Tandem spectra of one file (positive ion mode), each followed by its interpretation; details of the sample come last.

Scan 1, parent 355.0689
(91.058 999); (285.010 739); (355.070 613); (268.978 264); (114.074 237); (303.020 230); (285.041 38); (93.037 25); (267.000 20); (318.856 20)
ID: No annotation. Elutes at 12.0 min.

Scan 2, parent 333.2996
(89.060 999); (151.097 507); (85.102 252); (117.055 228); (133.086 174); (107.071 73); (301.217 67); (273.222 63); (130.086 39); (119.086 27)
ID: C19H41O4+; most likely C19H40O4 as [M+H]+. No structure assigned. Class: Organooxygen compounds. Elutes at 11.0 min.
Peaks:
- 151.097 = C6H15O4+
- 117.055 = C5H9O3+
- 107.071 = C4H11O3+
- 85.102 = C6H13+
Chance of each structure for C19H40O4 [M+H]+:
- 2-[2-(2-tridecoxyethoxy)ethoxy]ethanol, CCCCCCCCCCCCCOCCOCCOCCO (0.47)
- other (0.53)

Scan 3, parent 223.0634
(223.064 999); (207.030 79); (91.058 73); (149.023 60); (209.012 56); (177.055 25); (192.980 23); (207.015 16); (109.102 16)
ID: Unassigned. Elutes at 10.9 min.

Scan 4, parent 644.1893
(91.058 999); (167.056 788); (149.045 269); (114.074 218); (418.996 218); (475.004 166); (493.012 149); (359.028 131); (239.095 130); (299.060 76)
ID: Unknown. Elutes at 11.9 min.

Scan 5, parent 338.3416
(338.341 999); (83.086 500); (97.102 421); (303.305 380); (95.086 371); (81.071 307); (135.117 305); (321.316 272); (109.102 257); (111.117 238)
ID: Ion formula C22H44NO+; adduct and structure open. Class: Fatty Acyls. May be an in-source fragment. Elutes at 12.6 min.
Peaks:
- 338.341 = precursor
- 321.316 = C22H41O+ (loss of NH3)
- 303.305 = C22H39+ (loss of H2O + NH3)
- 135.117 = C10H15+
- 111.117 = C8H15+
- 109.102 = C8H13+
- 97.102 = C7H13+
- 95.086 = C7H11+
- 83.086 = C6H11+
- 81.071 = C6H9+

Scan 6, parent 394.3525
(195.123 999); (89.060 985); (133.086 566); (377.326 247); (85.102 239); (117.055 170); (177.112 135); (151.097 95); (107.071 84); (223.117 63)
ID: C21H48NO5+; most likely C21H44O5 as [M+NH4]+. No structure assigned. Class: Organooxygen compounds. Elutes at 11.0 min.
Peaks:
- 377.326 = C21H45O5+ (loss of NH3)
- 195.123 = C8H19O5+
- 151.097 = C6H15O4+
- 117.055 = C5H9O3+
- 107.071 = C4H11O3+
- 85.102 = C6H13+
Chance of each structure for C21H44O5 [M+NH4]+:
- 2-[2-[2-(2-tridecoxyethoxy)ethoxy]ethoxy]ethanol, CCCCCCCCCCCCCOCCOCCOCCOCCO (0.13)
- 2-[2-[2-(2-tridecan-7-yloxyethoxy)ethoxy]ethoxy]ethanol, CCCCCCC(CCCCCC)OCCOCCOCCOCCO (0.06)
- CCCCCCCCCCCC(C)OCCOCCOCCOCCO (in silico) (0.04)
- other (0.77)

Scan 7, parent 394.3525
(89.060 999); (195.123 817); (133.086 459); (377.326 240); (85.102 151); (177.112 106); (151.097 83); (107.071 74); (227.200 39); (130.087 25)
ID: C21H48NO5+; most likely C21H44O5 as [M+NH4]+. No structure assigned. Class: Organooxygen compounds. Elutes at 11.1 min.
Peaks:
- 377.326 = C21H45O5+ (loss of NH3)
- 195.123 = C8H19O5+
- 151.097 = C6H15O4+
- 107.071 = C4H11O3+
- 85.102 = C6H13+
Chance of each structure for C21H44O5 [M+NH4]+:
- 2-[2-[2-(2-tridecoxyethoxy)ethoxy]ethoxy]ethanol, CCCCCCCCCCCCCOCCOCCOCCOCCO (0.13)
- 2-[2-[2-(2-tridecan-7-yloxyethoxy)ethoxy]ethoxy]ethanol, CCCCCCC(CCCCCC)OCCOCCOCCOCCO (0.06)
- CCCCCCCCCCCC(C)OCCOCCOCCOCCO (in silico) (0.04)
- other (0.77)

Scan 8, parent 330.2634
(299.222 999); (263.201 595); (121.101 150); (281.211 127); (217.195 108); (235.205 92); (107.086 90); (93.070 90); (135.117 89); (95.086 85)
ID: Ion formula C18H36NO4+; adduct and structure open. Elutes at 10.7 min.
Peaks:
- 299.222 = C17H31O4+ (loss of CH5N)
- 263.201 = C17H27O2+ (loss of CH9NO2)
- 235.205 = C16H27O+ (loss of C2H9NO3)
- 217.195 = C16H25+
- 135.117 = C10H15+
- 121.101 = C9H13+
- 107.086 = C8H11+
- 95.086 = C7H11+
- 93.070 = C7H9+

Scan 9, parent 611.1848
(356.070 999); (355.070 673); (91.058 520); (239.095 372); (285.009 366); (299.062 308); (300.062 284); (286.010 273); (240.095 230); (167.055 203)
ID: Unknown. Elutes at 12.2 min.

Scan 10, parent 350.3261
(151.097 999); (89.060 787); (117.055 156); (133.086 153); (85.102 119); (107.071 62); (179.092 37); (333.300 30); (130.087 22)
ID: C19H44NO4+; most likely C19H40O4 as [M+NH4]+. No structure assigned. Class: Organooxygen compounds. Elutes at 11.0 min.
Peaks:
- 151.097 = C6H15O4+
- 117.055 = C5H9O3+
- 107.071 = C4H11O3+
- 85.102 = C6H13+
Chance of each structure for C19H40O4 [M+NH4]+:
- 2-[2-(2-tridecoxyethoxy)ethoxy]ethanol, CCCCCCCCCCCCCOCCOCCOCCO (0.48)
- other (0.52)

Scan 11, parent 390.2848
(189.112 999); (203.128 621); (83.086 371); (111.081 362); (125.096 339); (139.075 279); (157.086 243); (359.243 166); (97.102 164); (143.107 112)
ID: Ion formula C20H40NO6+; adduct and structure open. Elutes at 10.7 min.
Peaks:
- 359.243 = C19H35O6+ (loss of CH5N)
- 203.128 = C10H19O4+
- 189.112 = C9H17O4+
- 157.086 = C8H13O3+
- 143.107 = C8H15O2+
- 139.075 = C8H11O2+
- 125.096 = C8H13O+
- 111.081 = C7H11O+
- 97.102 = C7H13+
- 83.086 = C6H11+

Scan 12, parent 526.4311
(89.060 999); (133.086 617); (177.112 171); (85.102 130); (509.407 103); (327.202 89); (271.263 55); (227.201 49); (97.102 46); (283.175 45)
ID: C27H60NO8+; most likely C27H56O8 as [M+NH4]+. No structure assigned. Class: Organooxygen compounds. Elutes at 11.1 min.
Peaks:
- 509.407 = C27H57O8+ (loss of NH3)
- 327.202 = C14H31O8+
- 283.175 = C12H27O7+
- 227.201 = C14H27O2+
- 97.102 = C7H13+
- 85.102 = C6H13+
Chance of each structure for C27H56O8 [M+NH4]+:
- CCCCCCCCCCCCCOCCOCCOCCOCCOCCOCCOCCO (0.19)
- CCCCCCCCCCCC(C)OCCOCCOCCOCCOCCOCCOCCO (in silico) (0.10)
- other (0.71)

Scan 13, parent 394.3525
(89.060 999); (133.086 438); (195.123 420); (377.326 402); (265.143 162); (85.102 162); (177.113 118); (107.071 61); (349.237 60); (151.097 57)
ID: C21H48NO5+; most likely C21H44O5 as [M+NH4]+. No structure assigned. Class: Organooxygen compounds. Elutes at 11.1 min.
Peaks:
- 377.326 = C21H45O5+ (loss of NH3)
- 195.123 = C8H19O5+
- 151.097 = C6H15O4+
- 107.071 = C4H11O3+
- 85.102 = C6H13+
Chance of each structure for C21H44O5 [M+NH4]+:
- 2-[2-[2-(2-tridecoxyethoxy)ethoxy]ethoxy]ethanol, CCCCCCCCCCCCCOCCOCCOCCOCCO (0.30)
- 2-[2-[2-[2-(11-methyldodecoxy)ethoxy]ethoxy]ethoxy]ethanol, CC(C)CCCCCCCCCCOCCOCCOCCOCCO (0.05)
- other (0.65)

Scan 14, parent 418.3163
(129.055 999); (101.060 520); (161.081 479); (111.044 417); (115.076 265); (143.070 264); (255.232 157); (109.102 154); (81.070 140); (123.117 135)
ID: C22H44NO6+; most likely C22H40O6 as [M+NH4]+. No structure assigned. Class: Fatty Acyls. Elutes at 11.1 min.
Peaks:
- 255.232 = C16H31O2+
- 161.081 = C7H13O4+
- 143.070 = C7H11O3+
- 129.055 = C6H9O3+
- 123.117 = C9H15+
- 115.076 = C6H11O2+
- 111.044 = C6H7O2+
- 109.102 = C8H13+
- 101.060 = C5H9O2+
- 81.070 = C6H9+

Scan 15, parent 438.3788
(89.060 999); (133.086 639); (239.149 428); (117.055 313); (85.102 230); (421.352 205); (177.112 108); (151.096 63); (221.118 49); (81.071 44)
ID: C23H52NO6+; most likely C23H48O6 as [M+NH4]+. No structure assigned. Class: Organooxygen compounds. Elutes at 11.0 min.
Peaks:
- 421.352 = C23H49O6+ (loss of NH3)
- 239.149 = C10H23O6+
- 151.096 = C6H15O4+
- 117.055 = C5H9O3+
- 85.102 = C6H13+
- 81.071 = C6H9+
Chance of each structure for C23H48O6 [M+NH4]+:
- 2-[2-[2-[2-(2-tridecoxyethoxy)ethoxy]ethoxy]ethoxy]ethanol, CCCCCCCCCCCCCOCCOCCOCCOCCOCCO (0.30)
- other (0.70)

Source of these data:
Acquired on: Q Exactive
Preparation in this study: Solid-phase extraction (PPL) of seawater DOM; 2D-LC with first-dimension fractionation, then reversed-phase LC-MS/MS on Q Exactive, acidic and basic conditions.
Method: acidic mobile phase
Run type: pooled QC
Title: 2D-DOM I
